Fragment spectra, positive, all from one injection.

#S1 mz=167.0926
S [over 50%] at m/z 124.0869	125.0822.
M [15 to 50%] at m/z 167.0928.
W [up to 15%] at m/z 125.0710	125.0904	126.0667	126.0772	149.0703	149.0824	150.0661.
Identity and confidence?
The ion is C7H11N4O+. Observed at 10.6 min.
Peak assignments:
  m/z 167.0928 C7H11N4O+ (precursor)
  m/z 150.0661 C7H8N3O+ (loss of NH3)
  m/z 149.0824 C7H9N4+ (loss of H2O)
  m/z 126.0667 C5H8N3O+ (loss of C2H3N)
  m/z 125.0822 C5H9N4+ (loss of C2H2O)
  m/z 125.0710 C6H9N2O+ (loss of CH2N2)
  m/z 124.0869 C6H10N3+ (loss of HNCO)

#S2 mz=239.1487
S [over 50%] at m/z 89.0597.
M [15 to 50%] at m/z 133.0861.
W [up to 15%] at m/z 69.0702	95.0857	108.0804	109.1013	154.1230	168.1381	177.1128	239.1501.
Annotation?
The ion is C10H23O6+. Possibly formed in the source. Observed at 10.6 min.
Peak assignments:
  m/z 239.1501 C10H23O6+ (precursor)
  m/z 177.1128 C8H17O4+ (loss of C2H6O2)
  m/z 133.0861 C6H13O3+
  m/z 109.1013 C8H13+
  m/z 89.0597 C4H9O2+
  m/z 69.0702 C5H9+

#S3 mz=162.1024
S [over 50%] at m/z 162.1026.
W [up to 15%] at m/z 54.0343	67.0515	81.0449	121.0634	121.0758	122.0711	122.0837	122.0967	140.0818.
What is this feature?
The ion is C9H12N3+. Observed at 11.0 min.
Peak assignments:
  m/z 162.1026 C9H12N3+ (precursor)
  m/z 122.0967 C8H12N+ (loss of CN2)
  m/z 122.0837 C7H10N2+•
  m/z 122.0711 C6H8N3+ (loss of C3H4)
  m/z 121.0758 C7H9N2+ (loss of C2H3N)
  m/z 121.0634 C6H7N3+•
  m/z 81.0449 C4H5N2+ (loss of C5H7N)
  m/z 54.0343 C3H4N+

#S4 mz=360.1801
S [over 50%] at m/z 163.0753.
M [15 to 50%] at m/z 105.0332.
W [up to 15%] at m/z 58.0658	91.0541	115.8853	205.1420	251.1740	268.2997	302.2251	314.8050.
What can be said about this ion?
The ion is C20H26NO5+. Observed at 10.6 min.
Peak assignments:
  m/z 163.0753 C10H11O2+
  m/z 105.0332 C7H5O+
  m/z 91.0541 C7H7+

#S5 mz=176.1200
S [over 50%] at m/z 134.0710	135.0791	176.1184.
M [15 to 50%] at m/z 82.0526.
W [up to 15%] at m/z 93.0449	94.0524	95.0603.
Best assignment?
Ion C10H14N3+, likely [M+H]+ of C10H13N3; structure open. Observed at 11.0 min.
Peak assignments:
  m/z 176.1184 C10H14N3+ (precursor)
  m/z 135.0791 C7H9N3+•
  m/z 134.0710 C7H8N3+ (loss of C3H6)
  m/z 95.0603 C5H7N2+ (loss of C5H7N)
  m/z 93.0449 C5H5N2+ (loss of C5H9N)

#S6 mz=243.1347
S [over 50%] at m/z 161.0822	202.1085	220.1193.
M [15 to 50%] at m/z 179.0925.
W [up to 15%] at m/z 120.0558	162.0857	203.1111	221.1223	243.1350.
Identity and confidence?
The ion is C12H15N6+. This ion alone may not settle the call. Observed at 12.0 min.
Peak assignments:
  m/z 243.1350 C12H15N6+ (precursor)
  m/z 202.1085 C10H12N5+ (loss of C2H3N)
  m/z 161.0822 C8H9N4+ (loss of C4H6N2)
  m/z 120.0558 C6H6N3+

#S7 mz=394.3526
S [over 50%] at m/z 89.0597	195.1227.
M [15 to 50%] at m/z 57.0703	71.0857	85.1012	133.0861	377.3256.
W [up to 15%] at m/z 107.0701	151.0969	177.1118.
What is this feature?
Ion C21H48NO5+, likely [M+NH4]+ of C21H44O5; structure open. Observed at 10.7 min.
Peak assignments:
  m/z 377.3256 C21H45O5+ (loss of NH3)
  m/z 195.1227 C8H19O5+
  m/z 151.0969 C6H15O4+
  m/z 107.0701 C4H11O3+
  m/z 85.1012 C6H13+
  m/z 71.0857 C5H11+
  m/z 57.0703 C4H9+
Candidates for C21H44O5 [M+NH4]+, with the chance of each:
  2-[2-[2-(2-tridecoxyethoxy)ethoxy]ethoxy]ethanol, CCCCCCCCCCCCCOCCOCCOCCOCCO 30%
  2-[2-[2-[2-(11-methyldodecoxy)ethoxy]ethoxy]ethoxy]ethanol, CC(C)CCCCCCCCCCOCCOCCOCCOCCO 5%
  not listed 65%

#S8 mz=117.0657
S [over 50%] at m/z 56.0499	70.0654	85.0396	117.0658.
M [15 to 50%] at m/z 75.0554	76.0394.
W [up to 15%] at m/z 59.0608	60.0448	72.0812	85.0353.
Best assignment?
The ion is C4H9N2O2+. Observed at 11.1 min.
Peak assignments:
  m/z 117.0658 C4H9N2O2+ (precursor)
  m/z 85.0396 C3H5N2O+ (loss of CH4O)
  m/z 76.0394 C2H6NO2+ (loss of C2H3N)
  m/z 75.0554 C2H7N2O+ (loss of C2H2O)
  m/z 60.0448 C2H6NO+ (loss of C2H3NO)
  m/z 59.0608 C2H7N2+ (loss of C2H2O2)
  m/z 56.0499 C3H6N+ (loss of CH3NO2)

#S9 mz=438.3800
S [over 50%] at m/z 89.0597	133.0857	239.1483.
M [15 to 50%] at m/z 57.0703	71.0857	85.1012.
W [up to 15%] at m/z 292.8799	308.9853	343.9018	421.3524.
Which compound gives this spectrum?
Ion C23H52NO6+, likely [M+NH4]+ of C23H48O6; structure open. Observed at 10.7 min.
Peak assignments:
  m/z 421.3524 C23H49O6+ (loss of NH3)
  m/z 239.1483 C10H23O6+
  m/z 85.1012 C6H13+
  m/z 71.0857 C5H11+
  m/z 57.0703 C4H9+
Candidates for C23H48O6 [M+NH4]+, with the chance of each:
  2-[2-[2-[2-(2-tridecoxyethoxy)ethoxy]ethoxy]ethoxy]ethanol, CCCCCCCCCCCCCOCCOCCOCCOCCOCCO 30%
  not listed 70%

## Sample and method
Instrument: Q Exactive
Study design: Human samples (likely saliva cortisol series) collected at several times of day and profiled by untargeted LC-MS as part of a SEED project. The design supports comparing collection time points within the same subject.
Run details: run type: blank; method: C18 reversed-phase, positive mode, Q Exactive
Dataset: SEED - - part 1 Jan 2018
